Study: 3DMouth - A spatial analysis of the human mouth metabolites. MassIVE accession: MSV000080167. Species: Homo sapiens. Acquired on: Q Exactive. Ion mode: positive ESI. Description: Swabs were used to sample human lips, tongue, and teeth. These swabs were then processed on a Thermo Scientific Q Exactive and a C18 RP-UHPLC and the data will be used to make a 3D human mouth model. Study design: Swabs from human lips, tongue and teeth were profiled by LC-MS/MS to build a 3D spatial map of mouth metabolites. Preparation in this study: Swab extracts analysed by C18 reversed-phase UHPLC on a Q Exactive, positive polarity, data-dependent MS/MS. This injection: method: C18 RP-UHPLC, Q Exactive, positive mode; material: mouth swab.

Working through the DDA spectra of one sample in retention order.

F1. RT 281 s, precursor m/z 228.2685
228.2683 -- 100 [C15H34N+ precursor]
144.1747 -- 1
117.1469 -- 2
116.1435 -- 23 [C7H18N+]
The ion is C15H34N+. Class: Organonitrogen compounds.

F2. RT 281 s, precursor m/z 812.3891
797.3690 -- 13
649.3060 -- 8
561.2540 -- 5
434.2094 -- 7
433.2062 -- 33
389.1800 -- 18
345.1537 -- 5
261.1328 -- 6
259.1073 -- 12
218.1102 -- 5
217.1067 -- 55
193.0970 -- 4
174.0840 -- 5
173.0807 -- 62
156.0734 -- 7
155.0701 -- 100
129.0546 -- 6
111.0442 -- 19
Unassigned.

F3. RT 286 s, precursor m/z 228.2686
228.2684 -- 100 [C15H34N+ precursor]
144.1749 -- 1
117.1470 -- 2
116.1436 -- 24 [C7H18N+]
85.1017 -- 1
The ion is C15H34N+. Class: Organonitrogen compounds.

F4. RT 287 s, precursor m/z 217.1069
217.1068 -- 68 [C10H17O5+ precursor]
199.0963 -- 8 [C10H15O4+ loss of H2O]
174.0841 -- 8
173.0808 -- 76 [C8H13O4+ loss of C2H4O]
156.0736 -- 11
155.0701 -- 100
129.0547 -- 21 [C6H9O3+ loss of C4H8O2]
127.0754 -- 4 [C7H11O2+ loss of C3H6O3]
113.0599 -- 2
112.0476 -- 4
111.0443 -- 52 [C6H7O2+]
101.0600 -- 12 [C5H9O2+]
89.0602 -- 9 [C4H9O2+]
89.0236 -- 3
87.0445 -- 3
85.0652 -- 3
83.0860 -- 3
83.0497 -- 16 [C5H7O+]
The ion is C10H17O5+.

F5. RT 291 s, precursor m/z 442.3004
442.3008 -- 9 [C20H44NO9+ precursor]
217.1102 -- 5
208.1035 -- 3
173.1198 -- 4
173.0835 -- 5
155.0704 -- 12
149.0728 -- 5
147.1015 -- 27 [C7H15O3+]
133.0876 -- 10
131.1084 -- 4
129.0914 -- 7 [C7H13O2+]
117.0927 -- 6
111.0458 -- 5
104.0801 -- 2
103.0757 -- 100 [C5H11O2+]
89.0602 -- 19 [C4H9O2+]
87.0446 -- 14 [C4H7O2+]
85.0653 -- 8 [C5H9O+]
Likely formula C20H40O9 ([M+NH4]+, ion C20H44NO9+).
Ranked candidates for C20H40O9 [M+NH4]+: C=CCOCCOCCOCCOCCOCCOCCOCCOCCOC 44%; COCCOCCOCCOCCOCCOCCOCCC(=O)OC(C)(C)C 4%; C=C(C)OCCOCCOCCOCCOCCOCCOCCOCCOC (in silico) 3%; not listed 49%

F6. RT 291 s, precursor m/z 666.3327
651.3124 -- 3
650.3093 -- 21
649.3059 -- 49 [C30H49O15+ loss of NH3]
605.2799 -- 6 [C28H45O14+ loss of C2H7NO]
433.2064 -- 4
389.1803 -- 4 [C18H29O9+]
344.1299 -- 6 [C22H18NO3+]
261.1329 -- 2
218.1102 -- 4
217.1069 -- 32 [C10H17O5+]
199.0962 -- 3
174.0841 -- 2
173.0808 -- 25 [C8H13O4+]
156.0735 -- 9
155.0701 -- 100
127.0754 -- 4
111.0443 -- 15 [C6H7O2+]
83.0497 -- 6 [C5H7O+]
Likely formula C30H48O15 ([M+NH4]+, ion C30H52NO15+). Class: Carboxylic acids and derivatives.
Ranked candidates for C30H48O15 [M+NH4]+: O=C1CCCCC(=O)OCCOCCOC(=O)CCCCC(=O)OCCOCCOC(=O)CCCCC(=O)OCCOCCO1 (in silico) 21%; not listed 79%

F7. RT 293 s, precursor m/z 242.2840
242.2839 -- 100 [C16H36N+ precursor]
187.2249 -- 2
186.2215 -- 12 [C12H28N+ loss of C4H8]
158.1902 -- 3 [C10H24N+ loss of C6H12]
102.1280 -- 2 [C6H16N+]
85.1017 -- 1 [C6H13+]
The ion is C16H36N+. Class: Organonitrogen compounds.

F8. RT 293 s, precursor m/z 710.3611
693.3328 -- 4 [C32H53O16+ loss of NH3]
651.3116 -- 3
650.3091 -- 17
649.3057 -- 32 [C30H49O15+ loss of C2H7NO]
605.2798 -- 5 [C28H45O14+]
433.2065 -- 4
389.1801 -- 4 [C18H29O9+]
261.1329 -- 4
218.1102 -- 4
217.1068 -- 33 [C10H17O5+]
199.0962 -- 3
173.0807 -- 26 [C8H13O4+]
156.0735 -- 11
155.0701 -- 100
129.0547 -- 4 [C6H9O3+]
127.0754 -- 4
111.0443 -- 13 [C6H7O2+]
83.0496 -- 5 [C5H7O+]
Likely formula C32H52O16 ([M+NH4]+, ion C32H56NO16+). Class: Carboxylic acids and derivatives.

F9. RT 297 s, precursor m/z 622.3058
607.2846 -- 3
606.2828 -- 17
605.2795 -- 47 [C28H45O14+ loss of NH3]
561.2530 -- 3
389.1798 -- 6 [C18H29O9+]
345.1534 -- 2
218.1101 -- 6
217.1067 -- 52 [C10H17O5+]
199.0960 -- 4
174.0840 -- 4
173.0806 -- 43 [C8H13O4+]
156.0734 -- 9
155.0700 -- 100
129.0545 -- 5 [C6H9O3+]
127.0753 -- 4
111.0442 -- 15 [C6H7O2+]
101.0600 -- 3
83.0496 -- 5 [C5H7O+]
Likely formula C28H44O14 ([M+NH4]+, ion C28H48NO14+). Class: Carboxylic acids and derivatives.

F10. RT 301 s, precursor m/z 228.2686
228.2684 -- 100 [C15H34N+ precursor]
144.1747 -- 1
117.1469 -- 2
116.1436 -- 25 [C7H18N+]
109.1015 -- 1
85.1017 -- 1
The ion is C15H34N+. Class: Organonitrogen compounds.

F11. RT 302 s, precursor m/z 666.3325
651.3125 -- 2
650.3092 -- 17
649.3058 -- 42 [C30H49O15+ loss of NH3]
606.2852 -- 2
605.2798 -- 6 [C28H45O14+ loss of C2H7NO]
433.2063 -- 3
389.1802 -- 4 [C18H29O9+]
261.1329 -- 2
218.1102 -- 4
217.1068 -- 32 [C10H17O5+]
199.0962 -- 3
173.0807 -- 23 [C8H13O4+]
156.0736 -- 9
155.0702 -- 100
129.0547 -- 2
127.0755 -- 4
111.0443 -- 15 [C6H7O2+]
83.0496 -- 5 [C5H7O+]
Likely formula C30H48O15 ([M+NH4]+, ion C30H52NO15+). Class: Carboxylic acids and derivatives.
Ranked candidates for C30H48O15 [M+NH4]+: O=C1CCCCC(=O)OCCOCCOC(=O)CCCCC(=O)OCCOCCOC(=O)CCCCC(=O)OCCOCCO1 (in silico) 21%; not listed 79%

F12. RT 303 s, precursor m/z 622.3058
606.2842 -- 11
605.2789 -- 27 [C28H45O14+ loss of NH3]
433.2065 -- 17 [C20H33O10+]
389.1797 -- 7 [C18H29O9+]
261.1330 -- 6 [C12H21O6+]
217.1069 -- 51 [C10H17O5+]
207.1161 -- 7 [C16H15+]
199.0964 -- 8 [C10H15O4+]
173.0808 -- 46 [C8H13O4+]
156.0758 -- 9
155.0702 -- 100
149.0729 -- 21
129.0911 -- 28 [C7H13O2+]
129.0547 -- 7 [C6H9O3+]
123.0933 -- 19
111.0443 -- 19 [C6H7O2+]
103.0757 -- 9 [C5H11O2+]
83.0497 -- 6 [C5H7O+]
Likely formula C28H44O14 ([M+NH4]+, ion C28H48NO14+).

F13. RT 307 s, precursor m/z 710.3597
693.3311 -- 4 [C32H53O16+ loss of NH3]
650.3101 -- 6
649.3063 -- 15 [C30H49O15+ loss of C2H7NO]
605.2803 -- 5 [C28H45O14+]
434.2100 -- 4
433.2066 -- 18 [C20H33O10+]
401.1803 -- 17 [C19H29O9+]
389.1803 -- 8 [C18H29O9+]
261.1330 -- 8 [C12H21O6+]
217.1069 -- 37 [C10H17O5+]
199.0964 -- 9 [C10H15O4+]
173.0808 -- 35 [C8H13O4+]
156.0736 -- 7
155.0702 -- 100
129.0547 -- 8 [C6H9O3+]
111.0443 -- 22 [C6H7O2+]
83.0861 -- 5 [C6H11+]
83.0497 -- 6 [C5H7O+]
Likely formula C32H52O16 ([M+NH4]+, ion C32H56NO16+).

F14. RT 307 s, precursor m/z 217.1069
217.1068 -- 69 [C10H17O5+ precursor]
199.0965 -- 9 [C10H15O4+ loss of H2O]
174.0842 -- 8
173.0808 -- 75 [C8H13O4+ loss of C2H4O]
156.0736 -- 11
155.0702 -- 100
129.0547 -- 23 [C6H9O3+ loss of C4H8O2]
127.0754 -- 6 [C7H11O2+ loss of C3H6O3]
113.0600 -- 2
112.0476 -- 4
111.0443 -- 53 [C6H7O2+]
101.0601 -- 11 [C5H9O2+]
89.0602 -- 8 [C4H9O2+]
89.0237 -- 3
87.0445 -- 3
85.0654 -- 3
83.0859 -- 3
83.0497 -- 15 [C5H7O+]
The ion is C10H17O5+. May be an in-source fragment.

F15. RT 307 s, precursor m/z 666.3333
651.3126 -- 3
650.3093 -- 16
649.3060 -- 40 [C30H49O15+ loss of NH3]
606.2842 -- 3
605.2800 -- 7 [C28H45O14+ loss of C2H7NO]
433.2064 -- 5 [C20H33O10+]
389.1803 -- 5 [C18H29O9+]
261.1330 -- 3
218.1100 -- 4
217.1069 -- 34 [C10H17O5+]
199.0963 -- 3
173.0808 -- 28 [C8H13O4+]
156.0736 -- 9
155.0702 -- 100
129.0547 -- 3
127.0755 -- 3
111.0443 -- 15 [C6H7O2+]
83.0497 -- 5 [C5H7O+]
Likely formula C30H48O15 ([M+NH4]+, ion C30H52NO15+). Class: Carboxylic acids and derivatives.
Ranked candidates for C30H48O15 [M+NH4]+: O=C1CCCCC(=O)OCCOCCOC(=O)CCCCC(=O)OCCOCCOC(=O)CCCCC(=O)OCCOCCO1 (in silico) 21%; not listed 79%

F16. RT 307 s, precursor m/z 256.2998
256.2996 -- 100 [C17H38N+ precursor]
186.2215 -- 1
145.1780 -- 2
144.1746 -- 15 [C9H22N+]
The ion is C17H38N+. Class: Organonitrogen compounds.

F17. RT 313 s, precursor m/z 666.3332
651.3127 -- 3
650.3095 -- 18
649.3060 -- 40 [C30H49O15+ loss of NH3]
605.2802 -- 6 [C28H45O14+ loss of C2H7NO]
433.2065 -- 4 [C20H33O10+]
389.1804 -- 5 [C18H29O9+]
261.1328 -- 3
218.1103 -- 4
217.1069 -- 36 [C10H17O5+]
199.0963 -- 3
174.0840 -- 3
173.0808 -- 27 [C8H13O4+]
156.0735 -- 9
155.0702 -- 100
129.0547 -- 3
127.0755 -- 3
111.0443 -- 14 [C6H7O2+]
83.0497 -- 5 [C5H7O+]
Likely formula C30H48O15 ([M+NH4]+, ion C30H52NO15+). Class: Carboxylic acids and derivatives.
Ranked candidates for C30H48O15 [M+NH4]+: O=C1CCCCC(=O)OCCOCCOC(=O)CCCCC(=O)OCCOCCOC(=O)CCCCC(=O)OCCOCCO1 (in silico) 21%; not listed 79%

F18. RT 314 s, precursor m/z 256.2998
256.2995 -- 100 [C17H38N+ precursor]
186.2215 -- 1 [C12H28N+ loss of C5H10]
145.1781 -- 2
144.1746 -- 13 [C9H22N+]
The ion is C17H38N+. Class: Organonitrogen compounds.

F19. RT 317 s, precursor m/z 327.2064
272.1471 -- 6
271.1438 -- 25 [C16H19N2O2+ loss of C4H8]
150.0745 -- 4
149.0709 -- 43 [C8H9N2O+]
124.0838 -- 10
123.0806 -- 100 [C8H11O+]
Likely formula C20H26N2O2 ([M+H]+, ion C20H27N2O2+). Class: Benzene and substituted derivatives.

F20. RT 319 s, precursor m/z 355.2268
355.2266 -- 100 [C23H31O3+ precursor]
337.2156 -- 41 [C23H29O2+ loss of H2O]
328.2352 -- 29
327.2316 -- 80 [C22H31O2+ loss of CO]
309.2210 -- 71 [C22H29O+ loss of CH2O2]
281.2263 -- 69 [C21H29+ loss of C2H2O3]
273.1485 -- 34 [C17H21O3+ loss of C6H10]
255.2104 -- 41 [C19H27+]
245.1576 -- 34
213.1638 -- 39 [C16H21+]
211.1482 -- 33 [C16H19+]
178.0611 -- 46
173.1326 -- 71 [C13H17+]
147.1169 -- 32 [C11H15+]
133.1029 -- 48
131.0856 -- 84 [C10H11+]
123.0806 -- 91 [C8H11O+]
97.1016 -- 49 [C7H13+]
The ion is C23H31O3+.

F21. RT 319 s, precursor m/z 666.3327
651.3116 -- 3
650.3091 -- 18
649.3057 -- 43 [C30H49O15+ loss of NH3]
605.2800 -- 6 [C28H45O14+ loss of C2H7NO]
433.2068 -- 4
389.1801 -- 5 [C18H29O9+]
261.1327 -- 3
218.1101 -- 4
217.1068 -- 34 [C10H17O5+]
199.0963 -- 3
174.0840 -- 2
173.0807 -- 26 [C8H13O4+]
156.0735 -- 9
155.0701 -- 100
129.0546 -- 3
127.0754 -- 4
111.0443 -- 14 [C6H7O2+]
83.0497 -- 5 [C5H7O+]
Likely formula C30H48O15 ([M+NH4]+, ion C30H52NO15+). Class: Carboxylic acids and derivatives.
Ranked candidates for C30H48O15 [M+NH4]+: O=C1CCCCC(=O)OCCOCCOC(=O)CCCCC(=O)OCCOCCOC(=O)CCCCC(=O)OCCOCCO1 (in silico) 21%; not listed 79%

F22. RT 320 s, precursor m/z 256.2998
256.2995 -- 100 [C17H38N+ precursor]
186.2218 -- 1 [C12H28N+ loss of C5H10]
145.1780 -- 1
144.1746 -- 13 [C9H22N+]
The ion is C17H38N+. Class: Organonitrogen compounds.

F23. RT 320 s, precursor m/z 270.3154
270.3152 -- 100 [C18H40N+ precursor]
214.2524 -- 1
187.2250 -- 2
186.2215 -- 15 [C12H28N+ loss of C6H12]
159.1937 -- 1
158.1902 -- 6 [C10H24N+]
149.0709 -- 3
124.0836 -- 1
123.0805 -- 11
102.1280 -- 2 [C6H16N+]
85.1017 -- 1 [C6H13+]
The ion is C18H40N+. Class: Organonitrogen compounds.

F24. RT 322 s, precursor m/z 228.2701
228.2685 -- 100 [C15H34N+ precursor]
135.0822 -- 1
117.1472 -- 2
116.1436 -- 25 [C7H18N+]
107.0869 -- 1
95.0869 -- 1
84.0895 -- 2
83.0861 -- 4 [C6H11+]
The ion is C15H34N+. Class: Organonitrogen compounds.

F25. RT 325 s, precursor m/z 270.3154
270.3152 -- 100 [C18H40N+ precursor]
187.2250 -- 3
186.2216 -- 17 [C12H28N+ loss of C6H12]
184.2059 -- 1
158.1901 -- 2 [C10H24N+]
102.1281 -- 2 [C6H16N+]
85.1017 -- 2 [C6H13+]
The ion is C18H40N+.

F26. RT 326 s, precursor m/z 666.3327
651.3116 -- 3
650.3094 -- 20
649.3058 -- 47 [C30H49O15+ loss of NH3]
605.2798 -- 7 [C28H45O14+ loss of C2H7NO]
433.2069 -- 5 [C20H33O10+]
389.1798 -- 5 [C18H29O9+]
261.1330 -- 4
218.1102 -- 4
217.1069 -- 35 [C10H17O5+]
199.0964 -- 4
173.0808 -- 27 [C8H13O4+]
156.0736 -- 8
155.0702 -- 100
129.0547 -- 4
127.0754 -- 3
111.0443 -- 15 [C6H7O2+]
101.0601 -- 4 [C5H9O2+]
83.0497 -- 6 [C5H7O+]
Likely formula C30H48O15 ([M+NH4]+, ion C30H52NO15+).
Ranked candidates for C30H48O15 [M+NH4]+: O=C1CCCCC(=O)OCCOCCOC(=O)CCCCC(=O)OCCOCCOC(=O)CCCCC(=O)OCCOCCO1 (in silico) 21%; not listed 79%

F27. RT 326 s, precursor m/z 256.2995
256.2996 -- 100 [C17H38N+ precursor]
186.2222 -- 1 [C12H28N+ loss of C5H10]
145.1780 -- 2
144.1747 -- 14 [C9H22N+]
The ion is C17H38N+.

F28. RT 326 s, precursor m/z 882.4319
866.4090 -- 10 [C39H64NO20+ loss of CH4]
865.4052 -- 18 [C40H65O20+ loss of NH3]
821.3796 -- 3
452.1804 -- 3
433.2064 -- 7 [C20H33O10+]
389.1802 -- 5 [C18H29O9+]
261.1328 -- 2
218.1102 -- 3
217.1069 -- 25 [C10H17O5+]
199.0964 -- 3
173.0808 -- 23 [C8H13O4+]
156.0736 -- 9
155.0702 -- 100
129.0547 -- 3
127.0755 -- 4 [C7H11O2+]
111.0443 -- 15 [C6H7O2+]
83.0497 -- 6 [C5H7O+]
Likely formula C40H64O20 ([M+NH4]+, ion C40H68NO20+).

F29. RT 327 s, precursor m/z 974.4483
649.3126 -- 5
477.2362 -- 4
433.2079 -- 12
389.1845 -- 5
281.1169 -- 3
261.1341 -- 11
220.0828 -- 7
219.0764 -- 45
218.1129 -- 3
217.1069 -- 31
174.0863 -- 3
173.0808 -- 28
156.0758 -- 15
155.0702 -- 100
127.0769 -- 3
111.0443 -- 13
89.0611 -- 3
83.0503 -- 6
Not annotated.
